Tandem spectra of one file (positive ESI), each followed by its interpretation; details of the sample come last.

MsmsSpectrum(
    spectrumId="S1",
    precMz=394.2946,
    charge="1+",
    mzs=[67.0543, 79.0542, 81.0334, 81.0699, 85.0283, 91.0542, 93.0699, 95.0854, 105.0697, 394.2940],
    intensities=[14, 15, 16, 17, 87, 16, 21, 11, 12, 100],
    label=["C5H7+", "C6H7+", "C5H5O+", "C6H9+", "C4H5O2+", "C7H7+", "C7H9+", "C7H11+", "C8H9+", "C23H40NO4+ precursor"]
)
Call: The ion is C23H40NO4+. Likely class: Fatty Acyls. Observed at 8.2 min. CE 40.

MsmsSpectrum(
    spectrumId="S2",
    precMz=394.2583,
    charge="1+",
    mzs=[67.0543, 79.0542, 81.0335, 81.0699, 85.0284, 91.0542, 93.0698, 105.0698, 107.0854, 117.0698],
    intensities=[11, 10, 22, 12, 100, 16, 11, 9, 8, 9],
    label=["C5H7+", "C6H7+", "C5H5O+", "C6H9+", "C4H5O2+", "C7H7+", "C7H9+", "C8H9+", "C8H11+", "C9H9+"]
)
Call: The ion is C22H36NO5+. Observed at 8.3 min. CE 40.

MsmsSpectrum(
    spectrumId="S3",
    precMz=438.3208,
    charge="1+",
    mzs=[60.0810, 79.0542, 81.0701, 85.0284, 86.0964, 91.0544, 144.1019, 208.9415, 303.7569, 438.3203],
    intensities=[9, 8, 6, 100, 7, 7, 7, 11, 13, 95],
    label=["C3H10N+", "C6H7+", "C6H9+", "C4H5O2+", "C5H12N+", "C7H7+", "C7H14NO2+", "", "", "C25H44NO5+ precursor"]
)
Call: [M+H]+ of CAR 18:3;O, C25H43NO5 (rule-based lipid annotation). Observed at 8.3 min. CE 40.

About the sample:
Organism: Homo sapiens
Instrument: Thermo Q Exactive HF-X Orbitrap
This injection: material: monocytes (cultured cells); treatment: beta-glucan; method: reversed phase C18, positive mode; chromatography: Reversed phase; ACQUITY UPLC BEH C18 (100 x 2.1mm,1.7um); sample source: Cultured cells
Study: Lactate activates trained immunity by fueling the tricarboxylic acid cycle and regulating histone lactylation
